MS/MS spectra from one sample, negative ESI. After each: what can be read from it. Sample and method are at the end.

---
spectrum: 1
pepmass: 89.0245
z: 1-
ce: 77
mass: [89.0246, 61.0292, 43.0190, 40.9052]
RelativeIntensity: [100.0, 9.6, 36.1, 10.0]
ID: The ion is C3H5O3-. Retention time: 656 s.
Assigned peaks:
- 43.0190 C2H3O- (CH2O2 lost)
- 61.0292 C2H5O2- (CO lost)
- 89.0246 C3H5O3- (precursor)

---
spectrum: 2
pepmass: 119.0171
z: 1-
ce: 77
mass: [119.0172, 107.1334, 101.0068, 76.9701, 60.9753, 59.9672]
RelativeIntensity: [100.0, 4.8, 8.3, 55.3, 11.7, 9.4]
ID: Ion formula probably C4H7O2S-. Class: Sulfonyls. Retention time: 656 s.
Assigned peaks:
- 60.9753 CHOS- (C3H6O lost)
- 76.9701 CHO2S- (C3H6 lost)
- 101.0068 C4H5OS- (H2O lost)
- 119.0172 C4H7O2S- (precursor)

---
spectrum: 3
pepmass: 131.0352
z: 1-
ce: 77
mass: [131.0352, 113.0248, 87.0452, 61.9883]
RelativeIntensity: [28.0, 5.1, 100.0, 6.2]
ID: Likely formula C5H8O4 ([M-H]-, ion C5H7O4-). Retention time: 657 s.
Assigned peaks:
- 87.0452 C4H7O2- (CO2 lost)
- 113.0248 C5H5O3- (H2O lost)
- 131.0352 C5H7O4- (precursor)
Structure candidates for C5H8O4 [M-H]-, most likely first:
- Glutaric acid, O=C(O)CCCC(=O)O (0.40)
- Methylsuccinic acid, CC(CC(=O)O)C(=O)O (0.15)
- not listed (0.45)

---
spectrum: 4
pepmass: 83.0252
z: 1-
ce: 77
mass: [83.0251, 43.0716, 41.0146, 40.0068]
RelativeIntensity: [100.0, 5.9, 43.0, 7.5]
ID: Likely formula C3H4N2O ([M-H]-, ion C3H3N2O-). Retention time: 659 s.

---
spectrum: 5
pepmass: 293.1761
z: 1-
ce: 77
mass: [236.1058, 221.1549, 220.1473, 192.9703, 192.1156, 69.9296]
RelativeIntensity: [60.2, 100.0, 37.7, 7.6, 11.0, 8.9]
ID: Formula only (level 4): C15H22O2, [M+CH3COO]-. Retention time: 662 s.
Assigned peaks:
- 192.1156 C12H16O2-•
- 220.1473 C14H20O2-•
- 221.1549 C14H21O2- (C3H4O2 lost)
- 236.1058 C13H16O4-•

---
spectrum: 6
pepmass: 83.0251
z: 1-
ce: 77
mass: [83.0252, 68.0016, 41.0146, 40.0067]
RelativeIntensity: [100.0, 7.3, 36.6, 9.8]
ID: Likely formula C3H4N2O ([M-H]-, ion C3H3N2O-). Retention time: 662 s.
Assigned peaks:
- 68.0016 C2N2O-•
- 83.0252 C3H3N2O- (precursor)
Structure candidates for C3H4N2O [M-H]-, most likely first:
- N-cyanoacetamide, CC(=O)NC#N (0.43)
- not listed (0.57)

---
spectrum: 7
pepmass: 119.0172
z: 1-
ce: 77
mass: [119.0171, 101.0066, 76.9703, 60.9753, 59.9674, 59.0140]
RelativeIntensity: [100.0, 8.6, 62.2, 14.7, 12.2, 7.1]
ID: Ion formula probably C4H7O2S-. Retention time: 663 s.
Assigned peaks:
- 59.0140 C2H3O2- (C2H4S lost)
- 60.9753 CHOS- (C3H6O lost)
- 76.9703 CHO2S- (C3H6 lost)
- 101.0066 C4H5OS- (H2O lost)
- 119.0171 C4H7O2S- (precursor)

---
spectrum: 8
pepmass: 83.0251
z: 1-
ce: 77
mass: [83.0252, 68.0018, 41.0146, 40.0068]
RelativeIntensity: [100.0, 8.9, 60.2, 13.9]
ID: Likely formula C3H4N2O ([M-H]-, ion C3H3N2O-). Retention time: 666 s.
Assigned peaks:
- 68.0018 C2N2O-•
- 83.0252 C3H3N2O- (precursor)
Structure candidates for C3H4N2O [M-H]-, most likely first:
- N-cyanoacetamide, CC(=O)NC#N (0.43)
- not listed (0.57)

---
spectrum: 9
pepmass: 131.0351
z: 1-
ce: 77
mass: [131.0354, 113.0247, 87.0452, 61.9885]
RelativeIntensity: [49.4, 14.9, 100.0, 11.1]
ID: The ion is C5H7O4-. Retention time: 668 s.
Assigned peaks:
- 87.0452 C4H7O2- (CO2 lost)
- 113.0247 C5H5O3- (H2O lost)
- 131.0354 C5H7O4- (precursor)

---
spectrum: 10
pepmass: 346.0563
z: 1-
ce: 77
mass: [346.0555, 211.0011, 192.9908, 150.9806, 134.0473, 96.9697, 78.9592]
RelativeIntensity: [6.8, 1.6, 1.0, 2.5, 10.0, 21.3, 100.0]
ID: Level 2: adenosine 5'-monophosphate | C10H14N5O7P | [M-H]- | C(OP(=O)(O)O)C1OC(n2cnc3c(N)ncnc32)C(O)C1O The spectrum does not separate it from 3'-AMP (Nc1ncnc2c1ncn2C1OC(CO)C(OP(=O)(O)O)C1O). Retention time: 674 s.
Assigned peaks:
- 78.9592 O3P-
- 96.9697 H2O4P-
- 134.0473 C5H4N5-
- 150.9806 C3H4O5P-
- 192.9908 C5H6O6P-
- 211.0011 C5H8O7P-
- 346.0555 C10H13N5O7P- (precursor)

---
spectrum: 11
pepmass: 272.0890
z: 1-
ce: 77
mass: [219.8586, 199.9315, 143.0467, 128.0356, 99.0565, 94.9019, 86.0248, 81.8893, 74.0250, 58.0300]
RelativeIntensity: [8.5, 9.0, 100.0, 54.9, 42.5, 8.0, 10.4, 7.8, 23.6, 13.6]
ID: The ion is C10H14N3O6-. Class: Carboxylic acids and derivatives. Retention time: 674 s.
Assigned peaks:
- 58.0300 C2H4NO-
- 74.0250 C2H4NO2-
- 86.0248 C3H4NO2-
- 99.0565 C4H7N2O-
- 128.0356 C5H6NO3-
- 143.0467 C5H7N2O3-

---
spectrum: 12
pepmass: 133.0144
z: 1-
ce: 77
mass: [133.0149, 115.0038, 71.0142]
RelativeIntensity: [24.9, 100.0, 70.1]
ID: The ion is C4H5O5-. Retention time: 676 s.
Assigned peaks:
- 71.0142 C3H3O2- (CH2O3 lost)
- 115.0038 C4H3O4- (H2O lost)
- 133.0149 C4H5O5- (precursor)

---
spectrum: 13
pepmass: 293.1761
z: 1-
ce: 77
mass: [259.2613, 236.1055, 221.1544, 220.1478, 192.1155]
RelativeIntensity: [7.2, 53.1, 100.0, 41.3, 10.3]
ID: Formula only (level 4): ion C17H25O4-; adduct uncertain. Retention time: 677 s.
Assigned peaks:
- 192.1155 C12H16O2-•
- 220.1478 C14H20O2-•
- 221.1544 C14H21O2- (C3H4O2 lost)
- 236.1055 C13H16O4-•

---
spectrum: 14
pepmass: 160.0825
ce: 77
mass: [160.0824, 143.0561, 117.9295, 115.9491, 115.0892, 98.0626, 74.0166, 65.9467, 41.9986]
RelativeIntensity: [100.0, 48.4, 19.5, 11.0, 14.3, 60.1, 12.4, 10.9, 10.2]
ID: Not annotated. Retention time: 677 s.

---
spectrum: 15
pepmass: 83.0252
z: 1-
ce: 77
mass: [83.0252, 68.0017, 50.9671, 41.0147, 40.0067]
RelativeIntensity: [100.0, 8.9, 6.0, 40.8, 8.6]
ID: Likely formula C3H4N2O ([M-H]-, ion C3H3N2O-). Retention time: 677 s.
Assigned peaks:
- 68.0017 C2N2O-•
- 83.0252 C3H3N2O- (precursor)
Structure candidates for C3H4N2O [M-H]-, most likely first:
- N-cyanoacetamide, CC(=O)NC#N (0.43)
- not listed (0.57)

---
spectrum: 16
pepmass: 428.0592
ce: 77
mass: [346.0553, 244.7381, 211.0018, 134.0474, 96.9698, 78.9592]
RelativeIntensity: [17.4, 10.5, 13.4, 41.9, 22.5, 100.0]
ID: No confident match or formula. Retention time: 679 s.

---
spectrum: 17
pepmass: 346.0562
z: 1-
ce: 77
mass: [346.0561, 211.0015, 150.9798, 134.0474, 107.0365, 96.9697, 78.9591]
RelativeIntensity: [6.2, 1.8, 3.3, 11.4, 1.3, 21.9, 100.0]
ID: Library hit: adenosine 5'-monophosphate; C10H14N5O7P; [M-H]-; Nc1ncnc2c1ncn2C1OC(COP(=O)(O)O)C(O)C1O. Alternative with the same formula: 3'-AMP (Nc1ncnc2c1ncn2C1OC(CO)C(OP(=O)(O)O)C1O). Possibly an in-source product of scan 16. Retention time: 680 s.
Assigned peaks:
- 78.9591 O3P-
- 96.9697 H2O4P-
- 134.0474 C5H4N5-
- 150.9798 C3H4O5P-
- 211.0015 C5H8O7P-
- 346.0561 C10H13N5O7P- (precursor)

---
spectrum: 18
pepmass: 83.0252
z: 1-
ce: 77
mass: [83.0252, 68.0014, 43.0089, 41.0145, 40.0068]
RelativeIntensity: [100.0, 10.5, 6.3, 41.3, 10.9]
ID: Likely formula C3H4N2O ([M-H]-, ion C3H3N2O-). Retention time: 681 s.
Assigned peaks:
- 68.0014 C2N2O-•
- 83.0252 C3H3N2O- (precursor)
Structure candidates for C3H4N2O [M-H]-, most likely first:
- N-cyanoacetamide, CC(=O)NC#N (0.43)
- not listed (0.57)

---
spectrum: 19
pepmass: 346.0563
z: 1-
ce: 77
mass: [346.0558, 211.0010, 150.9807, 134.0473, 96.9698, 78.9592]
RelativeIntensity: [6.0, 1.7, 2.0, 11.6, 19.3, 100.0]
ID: C10H14N5O7P, seen as [M-H]-. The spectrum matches adenosine 5'-monophosphate, Nc1ncnc2c1ncn2C1OC(COP(=O)(O)O)C(O)C1O (MSI level 2). The spectrum does not separate it from 3'-AMP (Nc1ncnc2c1ncn2C1OC(CO)C(OP(=O)(O)O)C1O). Retention time: 683 s.
Assigned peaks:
- 78.9592 O3P-
- 96.9698 H2O4P-
- 134.0473 C5H4N5-
- 211.0010 C5H8O7P-
- 346.0558 C10H13N5O7P- (precursor)

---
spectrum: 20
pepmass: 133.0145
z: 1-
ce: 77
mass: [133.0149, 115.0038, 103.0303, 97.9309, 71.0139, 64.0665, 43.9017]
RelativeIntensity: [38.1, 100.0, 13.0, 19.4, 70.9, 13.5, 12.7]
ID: The ion is C4H5O5-. Retention time: 686 s.
Assigned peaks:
- 71.0139 C3H3O2- (CH2O3 lost)
- 115.0038 C4H3O4- (H2O lost)
- 133.0149 C4H5O5- (precursor)

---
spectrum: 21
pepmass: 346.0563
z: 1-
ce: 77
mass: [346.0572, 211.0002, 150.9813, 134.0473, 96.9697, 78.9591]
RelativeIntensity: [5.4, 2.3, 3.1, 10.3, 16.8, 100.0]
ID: [M-H]- of adenosine 5'-monophosphate (C10H14N5O7P); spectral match. Nc1ncnc2c1ncn2C1OC(COP(=O)(O)O)C(O)C1O The spectrum does not separate it from 3'-AMP (Nc1ncnc2c1ncn2C1OC(CO)C(OP(=O)(O)O)C1O). (Nucleosides, nucleotides, and analogues / Purine nucleotides). Retention time: 686 s.
Assigned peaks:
- 78.9591 O3P-
- 96.9697 H2O4P-
- 134.0473 C5H4N5-
- 346.0572 C10H13N5O7P- (precursor)

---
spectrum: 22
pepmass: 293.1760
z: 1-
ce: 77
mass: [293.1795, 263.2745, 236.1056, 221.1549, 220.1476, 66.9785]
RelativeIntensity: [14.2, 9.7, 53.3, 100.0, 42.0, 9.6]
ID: The ion is C17H25O4-. Retention time: 688 s.
Assigned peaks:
- 220.1476 C14H20O2-•
- 221.1549 C14H21O2- (C3H4O2 lost)
- 236.1056 C13H16O4-•
- 293.1795 C17H25O4- (precursor)

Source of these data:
Species: Escherichia coli
Mass spectrometer: Thermo Orbitrap Exploris 240
Preparation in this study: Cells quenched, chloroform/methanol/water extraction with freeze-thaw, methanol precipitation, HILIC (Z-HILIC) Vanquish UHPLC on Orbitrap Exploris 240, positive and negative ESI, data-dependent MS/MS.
Strain: clinical isolate
Material: bacterial cell pellet
Treatment: untreated growth control
Time: 2 h
Run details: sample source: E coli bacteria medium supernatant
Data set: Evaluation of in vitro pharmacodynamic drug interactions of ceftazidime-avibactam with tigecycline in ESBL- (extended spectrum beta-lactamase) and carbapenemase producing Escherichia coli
